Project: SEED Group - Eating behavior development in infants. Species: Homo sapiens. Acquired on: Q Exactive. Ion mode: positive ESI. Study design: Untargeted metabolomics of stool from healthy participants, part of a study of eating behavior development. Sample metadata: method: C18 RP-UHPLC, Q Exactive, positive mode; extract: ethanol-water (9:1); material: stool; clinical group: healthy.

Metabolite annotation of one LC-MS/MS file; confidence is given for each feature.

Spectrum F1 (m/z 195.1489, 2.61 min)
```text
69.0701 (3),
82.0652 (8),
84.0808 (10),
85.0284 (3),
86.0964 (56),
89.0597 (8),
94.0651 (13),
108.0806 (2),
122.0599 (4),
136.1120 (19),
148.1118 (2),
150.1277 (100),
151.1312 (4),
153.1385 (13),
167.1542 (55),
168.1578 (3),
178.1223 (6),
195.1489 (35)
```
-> Ion formula C11H19N2O+; adduct and structure open. Estimated probability 0.97.

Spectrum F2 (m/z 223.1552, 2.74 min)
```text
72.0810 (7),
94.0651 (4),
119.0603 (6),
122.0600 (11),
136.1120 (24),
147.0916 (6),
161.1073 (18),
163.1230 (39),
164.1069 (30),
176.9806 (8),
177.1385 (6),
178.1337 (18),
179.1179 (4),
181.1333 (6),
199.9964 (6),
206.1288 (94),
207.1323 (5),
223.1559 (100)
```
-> C11H19N4O+; most likely C11H18N4O as [M+H]+. No structure assigned. Estimated probability 0.82.

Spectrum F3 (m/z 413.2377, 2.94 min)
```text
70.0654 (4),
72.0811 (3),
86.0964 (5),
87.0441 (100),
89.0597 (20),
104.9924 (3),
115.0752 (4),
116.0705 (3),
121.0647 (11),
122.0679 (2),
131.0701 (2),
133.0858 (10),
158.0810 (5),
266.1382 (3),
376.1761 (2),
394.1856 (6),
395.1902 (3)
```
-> C18H37O10+; most likely C18H36O10 as [M+H]+. No structure assigned. Estimated probability 0.93.
Ranked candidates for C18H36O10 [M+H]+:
  CC(=O)OCCOCCOCCOCCOCCOCCOCCOCCO (in silico): 0.15
  OCCOCCOCCOC=COCCOCCOCCOCCOCCO: 0.08
  COC(=O)CCOCCOCCOCCOCCOCCOCCOCCO: 0.07
  something else: 0.70

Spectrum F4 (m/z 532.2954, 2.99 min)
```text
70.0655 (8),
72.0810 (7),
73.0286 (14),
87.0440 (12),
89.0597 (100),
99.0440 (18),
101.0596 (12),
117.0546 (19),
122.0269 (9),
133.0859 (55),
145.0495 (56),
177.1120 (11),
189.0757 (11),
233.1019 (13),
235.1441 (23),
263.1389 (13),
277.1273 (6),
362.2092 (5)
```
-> C22H46NO13+; most likely C22H42O13 as [M+NH4]+. No structure assigned. Estimated probability 0.95.
Ranked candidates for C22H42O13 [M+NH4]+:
  O=C(O)CCC(=O)OCCOCCOCCOCCOCCOCCOCCOCCOCCO (in silico): 0.16
  something else: 0.84

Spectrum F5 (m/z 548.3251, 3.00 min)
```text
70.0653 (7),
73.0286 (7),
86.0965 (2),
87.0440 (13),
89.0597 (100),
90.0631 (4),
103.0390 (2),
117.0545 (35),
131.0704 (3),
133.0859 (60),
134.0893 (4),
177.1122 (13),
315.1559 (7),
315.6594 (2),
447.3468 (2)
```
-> C23H50NO13+; most likely C23H46O13 as [M+NH4]+. No structure assigned. Likely class: Carboxylic acids and derivatives. Estimated probability 0.95.
Ranked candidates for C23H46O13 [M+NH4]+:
  O=C(O)CCOCCOCCOCCOCCOCCOCCOCCOCCOCCOCCO: 0.20
  COC(=O)COCCOCCOCCOCCOCCOCCOCCOCCOCCOCCO: 0.12
  O=COCCOCCOCCOCCOCCOCCOCCOCCOCCOCCOCCO (in silico): 0.11
  something else: 0.57

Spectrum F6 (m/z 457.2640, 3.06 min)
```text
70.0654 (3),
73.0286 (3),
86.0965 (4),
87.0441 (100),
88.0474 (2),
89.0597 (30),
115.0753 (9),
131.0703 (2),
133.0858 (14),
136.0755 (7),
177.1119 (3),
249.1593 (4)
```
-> Ion formula C20H41O11+; adduct and structure open. Likely class: Organooxygen compounds. Estimated probability 0.96.

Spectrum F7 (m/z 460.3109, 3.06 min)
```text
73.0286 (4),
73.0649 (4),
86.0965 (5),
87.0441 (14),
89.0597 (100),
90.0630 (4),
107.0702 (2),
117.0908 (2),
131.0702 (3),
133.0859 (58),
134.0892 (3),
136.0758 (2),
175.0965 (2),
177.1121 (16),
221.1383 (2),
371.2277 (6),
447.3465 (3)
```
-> C20H46NO10+; most likely C20H42O10 as [M+NH4]+. No structure assigned. Likely class: Organooxygen compounds. Estimated probability 0.95.
Ranked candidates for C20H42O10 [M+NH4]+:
  OCCOCCOCCOCCOCCCCOCCOCCOCCOCCO: 0.48
  PEG-10EO, CCOCCOCCOCCOCCOCCOCCOCCOCCOCCO: 0.08
  something else: 0.44

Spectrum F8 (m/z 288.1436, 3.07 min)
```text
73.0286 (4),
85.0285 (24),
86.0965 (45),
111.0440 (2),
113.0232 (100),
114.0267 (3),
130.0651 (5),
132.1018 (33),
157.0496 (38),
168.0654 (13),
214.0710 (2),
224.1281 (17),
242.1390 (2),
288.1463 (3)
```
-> C13H22NO6+; most likely C13H21NO6 as [M+H]+. No structure assigned. Estimated probability 0.97.

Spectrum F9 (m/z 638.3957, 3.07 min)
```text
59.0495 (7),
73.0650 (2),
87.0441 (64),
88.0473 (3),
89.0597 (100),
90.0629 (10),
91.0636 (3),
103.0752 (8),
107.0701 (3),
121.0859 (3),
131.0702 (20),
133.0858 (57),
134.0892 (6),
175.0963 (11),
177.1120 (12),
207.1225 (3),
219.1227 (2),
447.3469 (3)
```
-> C27H60NO15+; most likely C27H56O15 as [M+NH4]+. No structure assigned. Estimated probability 0.72.

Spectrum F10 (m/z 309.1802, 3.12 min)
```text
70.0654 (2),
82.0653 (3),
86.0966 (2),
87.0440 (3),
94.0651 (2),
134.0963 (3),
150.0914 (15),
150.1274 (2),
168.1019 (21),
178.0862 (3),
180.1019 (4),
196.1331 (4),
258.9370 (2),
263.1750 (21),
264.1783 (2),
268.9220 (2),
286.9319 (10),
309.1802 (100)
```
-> Best ion formula, uncertain: C16H25N2O4+. Estimated probability 0.78.

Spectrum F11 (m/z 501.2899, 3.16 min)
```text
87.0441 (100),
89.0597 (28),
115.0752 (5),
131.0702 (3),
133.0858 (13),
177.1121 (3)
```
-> Ion formula C22H45O12+; adduct and structure open. Estimated probability 0.95.

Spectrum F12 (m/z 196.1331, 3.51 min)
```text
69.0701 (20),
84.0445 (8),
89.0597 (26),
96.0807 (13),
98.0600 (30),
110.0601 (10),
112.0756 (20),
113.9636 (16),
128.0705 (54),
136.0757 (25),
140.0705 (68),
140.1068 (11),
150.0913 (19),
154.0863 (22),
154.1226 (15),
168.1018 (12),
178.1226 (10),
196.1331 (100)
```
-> Ion formula C11H18NO2+; adduct and structure open. Estimated probability 0.98.

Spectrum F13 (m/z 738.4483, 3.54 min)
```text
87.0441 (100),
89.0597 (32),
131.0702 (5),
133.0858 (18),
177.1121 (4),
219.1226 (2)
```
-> C32H68NO17+; most likely C32H64O17 as [M+NH4]+. No structure assigned. Estimated probability 0.96.
Ranked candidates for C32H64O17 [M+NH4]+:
  CC(=O)OCCOCCOCCOCCOCCOCCOCCOCCOCCOCCOCCOCCOCCOCCOCCO: 0.44
  something else: 0.56

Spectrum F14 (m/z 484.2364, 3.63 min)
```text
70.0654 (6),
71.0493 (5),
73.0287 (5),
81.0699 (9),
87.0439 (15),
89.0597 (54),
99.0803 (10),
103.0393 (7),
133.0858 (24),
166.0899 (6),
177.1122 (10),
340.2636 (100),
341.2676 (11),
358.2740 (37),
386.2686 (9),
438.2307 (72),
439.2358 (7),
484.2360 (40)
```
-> Best ion formula, uncertain: C24H38NO7S+. Estimated probability 0.82.

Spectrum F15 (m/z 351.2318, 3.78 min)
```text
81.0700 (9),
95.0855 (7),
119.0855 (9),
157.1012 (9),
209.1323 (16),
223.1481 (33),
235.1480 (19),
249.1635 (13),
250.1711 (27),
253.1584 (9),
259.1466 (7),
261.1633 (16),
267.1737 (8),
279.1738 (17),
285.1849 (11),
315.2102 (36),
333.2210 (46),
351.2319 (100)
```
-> Ion formula C24H31O2+; adduct and structure open. Estimated probability 0.99.

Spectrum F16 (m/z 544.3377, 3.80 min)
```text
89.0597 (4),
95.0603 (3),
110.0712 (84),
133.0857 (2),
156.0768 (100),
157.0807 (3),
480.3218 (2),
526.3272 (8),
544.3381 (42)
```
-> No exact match. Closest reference: His-HDCA, CC(CCC(=O)NC(Cc1c[nH]cn1)C(=O)O)C1CCC2C3CC(O)C4CC(O)CCC4(C)C3CCC12C ([M+H]+ 530.3588), shifted by +13.9793 (+O -H2). Likely C30H45N3O6, observed as [M+H]+. Suggests CH2 oxidized to a carbonyl.

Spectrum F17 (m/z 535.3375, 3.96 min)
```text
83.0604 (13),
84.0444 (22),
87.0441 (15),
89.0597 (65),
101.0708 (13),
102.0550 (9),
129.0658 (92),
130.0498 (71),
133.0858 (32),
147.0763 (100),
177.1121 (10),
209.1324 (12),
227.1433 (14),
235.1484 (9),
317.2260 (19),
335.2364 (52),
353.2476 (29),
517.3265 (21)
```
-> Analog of Gln-aMCA (CC(CCC(=O)NC(CCC(N)=O)C(=O)O)C1CCC2C3C(O)C(O)C4CC(O)CCC4(C)C3CCC12C); mass difference -2.0157, -H2. Likely C29H46N2O7, observed as [M+H]+. The formula is firmer than the structure.

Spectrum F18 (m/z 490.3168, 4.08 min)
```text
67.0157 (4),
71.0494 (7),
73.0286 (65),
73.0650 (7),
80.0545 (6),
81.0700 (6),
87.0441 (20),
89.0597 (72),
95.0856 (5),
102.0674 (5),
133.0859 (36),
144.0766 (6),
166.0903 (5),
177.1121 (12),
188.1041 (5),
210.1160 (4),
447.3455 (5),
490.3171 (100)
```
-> Ion formula C28H44NO6+; adduct and structure open. Estimated probability 0.98.

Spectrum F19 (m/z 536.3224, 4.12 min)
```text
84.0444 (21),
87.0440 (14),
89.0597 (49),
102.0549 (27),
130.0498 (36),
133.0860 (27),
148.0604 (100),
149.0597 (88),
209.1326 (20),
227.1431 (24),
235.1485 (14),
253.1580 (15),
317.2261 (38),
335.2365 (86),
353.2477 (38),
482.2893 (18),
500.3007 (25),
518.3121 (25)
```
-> C29H46NO8+; most likely C29H45NO8 as [M+H]+. No structure assigned. Estimated probability 0.92.

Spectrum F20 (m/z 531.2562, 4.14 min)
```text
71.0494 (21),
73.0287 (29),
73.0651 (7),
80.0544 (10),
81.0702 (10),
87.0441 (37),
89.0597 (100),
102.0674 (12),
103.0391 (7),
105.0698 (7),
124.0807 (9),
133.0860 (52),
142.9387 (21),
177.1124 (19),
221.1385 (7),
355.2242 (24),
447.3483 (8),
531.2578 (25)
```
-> C27H40NaO9+; most likely C27H40O9 as [M+Na]+. No structure assigned. Estimated probability 0.91.
Ranked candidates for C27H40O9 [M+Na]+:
  CC12CCC(O)CC1=CCC1C2CCC2(C)C(C(=O)COC3OC(C(=O)O)C(O)C(O)C3O)CCC12: 0.39
  CC(=O)C1(O)CCC2C3CCC4CC(OC5OC(C(=O)O)C(O)C(O)C5O)=CCC4(C)C3CCC21C: 0.04
  something else: 0.57

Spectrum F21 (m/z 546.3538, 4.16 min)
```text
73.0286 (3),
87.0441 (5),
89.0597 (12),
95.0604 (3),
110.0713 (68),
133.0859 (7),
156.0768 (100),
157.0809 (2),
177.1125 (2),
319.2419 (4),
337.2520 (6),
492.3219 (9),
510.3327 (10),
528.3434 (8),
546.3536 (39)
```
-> C30H48N3O6+; most likely C30H47N3O6 as [M+H]+. No structure assigned. Estimated probability 0.97.
Ranked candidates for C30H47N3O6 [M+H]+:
  His-CA, CC(CCC(=O)NC(Cc1cnc[nH]1)C(=O)O)C1CCC2C3C(O)CC4CC(O)CCC4(C)C3CC(O)C12C: 0.14
  His-bMCA, CC(CCC(=O)NC(Cc1cnc[nH]1)C(=O)O)C1CCC2C3C(O)C(O)C4CC(O)CCC4(C)C3CCC12C (in silico): 0.08
  something else: 0.78

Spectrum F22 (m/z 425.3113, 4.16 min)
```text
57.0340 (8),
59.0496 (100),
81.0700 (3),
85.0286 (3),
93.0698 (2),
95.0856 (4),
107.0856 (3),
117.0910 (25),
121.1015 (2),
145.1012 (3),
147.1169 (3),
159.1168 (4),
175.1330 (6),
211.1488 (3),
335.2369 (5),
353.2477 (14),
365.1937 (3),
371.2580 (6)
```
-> Level 3: C21H44O8 | [M+H]+ | PPG (7) or isomer | CC(O)COC(C)COC(C)COC(C)COC(C)COC(C)COC(C)CO

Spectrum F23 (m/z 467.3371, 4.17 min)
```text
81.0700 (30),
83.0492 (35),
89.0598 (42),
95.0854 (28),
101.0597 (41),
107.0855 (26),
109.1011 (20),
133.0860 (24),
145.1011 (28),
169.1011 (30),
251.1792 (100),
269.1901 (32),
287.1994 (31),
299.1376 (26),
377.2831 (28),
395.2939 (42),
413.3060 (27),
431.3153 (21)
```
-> C27H47O6+; most likely C27H46O6 as [M+H]+. No structure assigned. Estimated probability 0.94.

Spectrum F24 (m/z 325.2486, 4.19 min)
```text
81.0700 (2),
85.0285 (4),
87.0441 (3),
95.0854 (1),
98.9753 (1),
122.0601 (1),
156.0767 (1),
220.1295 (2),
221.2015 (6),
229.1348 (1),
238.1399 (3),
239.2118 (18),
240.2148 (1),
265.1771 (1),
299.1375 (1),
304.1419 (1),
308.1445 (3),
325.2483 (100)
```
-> Ion formula C18H33N2O3+; adduct and structure open. Estimated probability 0.98.

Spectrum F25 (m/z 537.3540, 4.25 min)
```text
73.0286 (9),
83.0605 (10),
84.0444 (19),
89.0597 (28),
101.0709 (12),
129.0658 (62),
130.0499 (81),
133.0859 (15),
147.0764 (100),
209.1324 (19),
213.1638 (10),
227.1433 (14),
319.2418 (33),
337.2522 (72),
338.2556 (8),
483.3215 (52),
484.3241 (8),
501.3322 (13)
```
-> [M+H]+, C29H48N2O7, CC(CCC(=O)NC(CCC(N)=O)C(=O)O)C1CCC2C3C(O)CC4CC(O)CCC4(C)C3CC(O)C12C, Gln-CA [level 2] Alternative with the same formula: Gln-aMCA (CC(CCC(=O)NC(CCC(N)=O)C(=O)O)C1CCC2C3C(O)C(O)C4CC(O)CCC4(C)C3CCC12C).

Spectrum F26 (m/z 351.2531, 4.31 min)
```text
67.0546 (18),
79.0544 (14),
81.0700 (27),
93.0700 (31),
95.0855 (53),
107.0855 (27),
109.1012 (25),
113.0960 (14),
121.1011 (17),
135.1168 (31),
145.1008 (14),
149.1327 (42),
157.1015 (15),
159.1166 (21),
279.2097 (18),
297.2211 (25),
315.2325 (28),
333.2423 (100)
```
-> Ion formula C21H35O4+; adduct and structure open. Estimated probability 1.00.

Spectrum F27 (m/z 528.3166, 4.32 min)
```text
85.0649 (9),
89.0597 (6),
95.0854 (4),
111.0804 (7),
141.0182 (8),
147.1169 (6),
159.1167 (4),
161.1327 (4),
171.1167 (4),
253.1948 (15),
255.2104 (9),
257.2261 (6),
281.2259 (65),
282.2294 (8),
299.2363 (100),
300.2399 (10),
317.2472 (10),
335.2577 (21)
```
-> C27H46NO9+; most likely C27H42O9 as [M+NH4]+. No structure assigned. Likely class: Steroids and steroid derivatives. Estimated probability 0.95.

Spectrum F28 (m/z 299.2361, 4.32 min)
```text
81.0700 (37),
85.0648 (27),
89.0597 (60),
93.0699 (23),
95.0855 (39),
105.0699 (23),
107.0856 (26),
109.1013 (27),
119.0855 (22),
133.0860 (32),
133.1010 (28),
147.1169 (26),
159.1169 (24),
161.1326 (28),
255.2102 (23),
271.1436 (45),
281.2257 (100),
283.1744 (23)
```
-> Ion formula C21H31O+; adduct and structure open. Estimated probability 1.00. Co-elutes with F27, which gives this ion as a fragment: possibly formed in the source.

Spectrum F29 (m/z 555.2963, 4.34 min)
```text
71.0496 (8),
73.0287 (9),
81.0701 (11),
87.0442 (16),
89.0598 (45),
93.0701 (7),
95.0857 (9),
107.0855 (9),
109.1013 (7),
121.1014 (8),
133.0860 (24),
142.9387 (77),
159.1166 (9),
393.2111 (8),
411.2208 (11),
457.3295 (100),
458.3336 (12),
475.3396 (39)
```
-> C27H48NaO8S+; most likely C27H48O8S as [M+Na]+. No structure assigned. Likely class: Steroids and steroid derivatives. Estimated probability 0.93.
